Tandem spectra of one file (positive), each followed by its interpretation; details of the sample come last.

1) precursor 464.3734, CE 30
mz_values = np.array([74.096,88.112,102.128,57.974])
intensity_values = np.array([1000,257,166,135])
ann = ["C4H12N+","C5H14N+","C6H16N+",""]
ID: Ion formula C28H50NO4+; adduct and structure open. It comes off at 1084 s.

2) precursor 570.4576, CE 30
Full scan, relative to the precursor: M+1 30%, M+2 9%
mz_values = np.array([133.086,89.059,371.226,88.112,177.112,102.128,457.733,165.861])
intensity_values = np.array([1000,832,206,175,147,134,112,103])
ann = ["C6H13O3+","C4H9O2+","C16H35O9+ (loss of C13H29N)","","C8H17O4+","","",""]
ID: Ion C29H64NO9+, likely [M+NH4]+ of C29H60O9; structure open. It comes off at 1081 s.
Candidates for C29H60O9 [M+NH4]+, with the chance of each: CCCCCCCCCCCC(C)OCCOCCOCCOCCOCCOCCOCCOCCO: 26% | CCCCCCCCCCCCCOCCOCCOCCOCCOCCOCCOCCOCCO: 14% | CCCCCCCCCCC(CC)OCCOCCOCCOCCOCCOCCOCCOCCO (in silico): 4% | CCCCCCC(CCCCCC)OCCOCCOCCOCCOCCOCCOCCOCCO (in silico): 3% | none of these: 53%

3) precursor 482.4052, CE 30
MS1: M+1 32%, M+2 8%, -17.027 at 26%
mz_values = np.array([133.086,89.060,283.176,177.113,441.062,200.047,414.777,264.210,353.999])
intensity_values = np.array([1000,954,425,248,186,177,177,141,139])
ann = ["","","C12H27O7+ (loss of C13H29N)","","","","","",""]
ID: Ion C25H56NO7+, likely [M+NH4]+ of C25H52O7; structure open. Likely class: Organooxygen compounds. It comes off at 1082 s.
Candidates for C25H52O7 [M+NH4]+, with the chance of each: CCCCCCCCCCCCCOCCOCCOCCOCCOCCOCCO: 28% | CCCCCCCCCCCC(C)OCCOCCOCCOCCOCCOCCO (in silico): 6% | none of these: 66%

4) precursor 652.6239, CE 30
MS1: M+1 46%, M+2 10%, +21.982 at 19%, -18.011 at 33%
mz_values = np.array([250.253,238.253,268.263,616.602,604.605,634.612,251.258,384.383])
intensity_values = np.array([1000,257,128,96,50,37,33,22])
ann = ["C17H32N+","C16H32N+","C17H34NO+","C41H78NO2+ (loss of 2 H2O)","","","",""]
ID: Ion formula C41H82NO4+; adduct and structure open. It comes off at 1084 s.

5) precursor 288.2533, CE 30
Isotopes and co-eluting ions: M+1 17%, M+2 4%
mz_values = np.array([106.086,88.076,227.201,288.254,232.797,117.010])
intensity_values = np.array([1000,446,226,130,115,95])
ann = ["C4H12NO2+ (loss of C12H22O)","C4H10NO+","","C16H34NO3+ (precursor)","",""]
ID: [M+H]+ of C16H33NO3: Lauryl diethanolamide, CCCCCCCCCCCC(=O)N(CCO)CCO, or an isomer much like it. Likely class: Fatty Acyls. It comes off at 1086 s.
Candidates for C16H33NO3 [M+H]+, with the chance of each: Lauryl diethanolamide, CCCCCCCCCCCC(=O)N(CCO)CCO: 16% | none of these: 84%

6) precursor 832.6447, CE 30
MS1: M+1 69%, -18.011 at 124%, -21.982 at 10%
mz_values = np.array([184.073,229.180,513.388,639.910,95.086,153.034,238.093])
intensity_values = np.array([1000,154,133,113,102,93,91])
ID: No annotation. It comes off at 1083 s.

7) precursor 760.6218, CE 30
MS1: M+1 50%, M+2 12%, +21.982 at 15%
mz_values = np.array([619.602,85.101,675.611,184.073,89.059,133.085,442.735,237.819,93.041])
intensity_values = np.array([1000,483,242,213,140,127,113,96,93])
ann = ["C41H79O3+ (loss of C2H8NO4P)","C6H13+","","C5H15NO4P+","","","","",""]
ID: Ion formula C43H87NO7P+; adduct and structure open. Likely class: Glycerophospholipids. It comes off at 1084 s.

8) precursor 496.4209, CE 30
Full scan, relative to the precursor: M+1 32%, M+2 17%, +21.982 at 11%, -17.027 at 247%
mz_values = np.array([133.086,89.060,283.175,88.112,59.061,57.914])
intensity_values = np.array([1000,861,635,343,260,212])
ann = ["","","C12H27O7+","","",""]
ID: Ion formula C26H58NO7+; adduct and structure open. It comes off at 1086 s.

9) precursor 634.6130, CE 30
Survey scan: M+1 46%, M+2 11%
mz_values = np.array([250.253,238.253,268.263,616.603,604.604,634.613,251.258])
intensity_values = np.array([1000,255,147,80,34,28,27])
ann = ["C17H32N+","C16H32N+","C17H34NO+","C41H78NO2+ (loss of H2O)","","C41H80NO3+ (precursor)",""]
ID: Ion formula C41H80NO3+; adduct and structure open. It comes off at 1084 s.

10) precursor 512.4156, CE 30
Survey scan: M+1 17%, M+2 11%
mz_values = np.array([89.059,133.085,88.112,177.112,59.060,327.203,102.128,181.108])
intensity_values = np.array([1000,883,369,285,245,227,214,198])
ann = ["C4H9O2+","C6H13O3+","","C8H17O4+","","","",""]
ID: Ion formula C26H58NO8+; adduct and structure open. Likely class: Organooxygen compounds. It comes off at 1085 s.

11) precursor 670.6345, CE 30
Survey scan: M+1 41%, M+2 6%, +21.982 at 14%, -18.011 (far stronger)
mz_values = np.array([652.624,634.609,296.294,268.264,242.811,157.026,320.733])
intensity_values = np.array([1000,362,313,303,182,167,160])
ann = ["C41H82NO4+ (loss of H2O)","","C19H38NO+","","","",""]
ID: Ion C41H84NO5+, likely [M+H]+ of C41H83NO5; structure open. Likely class: Sphingolipids. It comes off at 1084 s.

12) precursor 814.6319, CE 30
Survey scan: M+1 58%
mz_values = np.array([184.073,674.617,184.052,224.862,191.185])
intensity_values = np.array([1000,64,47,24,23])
ann = ["C5H15NO4P+","","","",""]
ID: Level 3: PC 38:2 | C46H88NO8P | [M+H]+. It comes off at 1084 s.

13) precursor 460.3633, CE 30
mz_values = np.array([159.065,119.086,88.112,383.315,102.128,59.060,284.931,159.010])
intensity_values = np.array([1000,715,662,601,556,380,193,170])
ann = ["C7H11O4+","C9H11+","","C23H43O4+ (loss of C2H7NO2)","","","",""]
ID: Ion formula C25H50NO6+; adduct and structure open. It comes off at 1082 s.

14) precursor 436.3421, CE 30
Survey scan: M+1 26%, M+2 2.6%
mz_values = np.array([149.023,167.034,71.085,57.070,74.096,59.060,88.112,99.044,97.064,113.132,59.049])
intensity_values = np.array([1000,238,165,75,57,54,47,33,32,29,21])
ann = ["C8H5O3+","C8H7O4+","C5H11+","C4H9+","","","","","","",""]
ID: Ion C26H46NO4+, likely [M+NH4]+ of C26H42O4; structure open. Likely class: Benzene and substituted derivatives. It comes off at 1084 s.

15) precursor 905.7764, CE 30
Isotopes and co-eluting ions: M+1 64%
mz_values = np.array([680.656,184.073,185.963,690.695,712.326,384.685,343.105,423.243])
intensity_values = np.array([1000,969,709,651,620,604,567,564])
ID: Not annotated. It comes off at 1083 s.

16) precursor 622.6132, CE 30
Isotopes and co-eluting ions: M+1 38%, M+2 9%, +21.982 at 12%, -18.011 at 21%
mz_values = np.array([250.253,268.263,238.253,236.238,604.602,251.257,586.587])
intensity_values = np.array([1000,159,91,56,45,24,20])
ann = ["C17H32N+","C17H34NO+","C16H32N+","","C40H78NO2+ (loss of H2O)","",""]
ID: Ion C40H80NO3+, likely [M+H]+ of C40H79NO3; structure open. Likely class: Sphingolipids. It comes off at 1085 s.

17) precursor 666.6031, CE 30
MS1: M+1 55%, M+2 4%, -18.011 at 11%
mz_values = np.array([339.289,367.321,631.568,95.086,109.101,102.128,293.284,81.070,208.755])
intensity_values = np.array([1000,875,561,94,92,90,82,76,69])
ann = ["C21H39O3+","C23H43O3+","","C7H11+","C8H13+","C6H16N+","C20H37O+","C6H9+",""]
ID: Head-group and chain ions give diacylglycerol: DG 18:1_20:1, C41H76O5, [M+NH4]+. It comes off at 1085 s.

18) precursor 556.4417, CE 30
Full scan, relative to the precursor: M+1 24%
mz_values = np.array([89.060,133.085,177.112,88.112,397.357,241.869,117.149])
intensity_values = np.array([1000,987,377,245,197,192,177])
ann = ["C4H9O2+","C6H13O3+","C8H17O4+","","","",""]
ID: Ion formula C28H62NO9+; adduct and structure open. It comes off at 1086 s.

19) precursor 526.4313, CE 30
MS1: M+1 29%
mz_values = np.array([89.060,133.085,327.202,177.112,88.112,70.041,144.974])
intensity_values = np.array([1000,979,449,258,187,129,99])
ann = ["","","C14H31O8+ (loss of C13H29N)","","","",""]
ID: Ion C27H60NO8+, likely [M+NH4]+ of C27H56O8; structure open. Likely class: Organooxygen compounds. It comes off at 1086 s.
Candidates for C27H56O8 [M+NH4]+, with the chance of each: CCCCCCCCCCCCCOCCOCCOCCOCCOCCOCCOCCO: 19% | CCCCCCCCCCCC(C)OCCOCCOCCOCCOCCOCCOCCO (in silico): 10% | none of these: 71%

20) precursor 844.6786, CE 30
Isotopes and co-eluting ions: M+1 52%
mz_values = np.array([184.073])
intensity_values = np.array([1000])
ann = ["C5H15NO4P+"]
ID: Ion C48H95NO8P+, likely [M+H]+ of C48H94NO8P; structure open. Likely class: Glycerophospholipids. It comes off at 1082 s.

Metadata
Organism or sample type: Caenorhabditis elegans
Acquired on: Thermo Orbitrap ID-X Tribrid
Run details: genotype: wild type; time: day 1 adult; method: positive mode lipidomics, C18; material: whole worms (day 1 adults); medium: NGM plates with OP50, 51 mM NaCl; sample source: C.Elegans tissue
Title: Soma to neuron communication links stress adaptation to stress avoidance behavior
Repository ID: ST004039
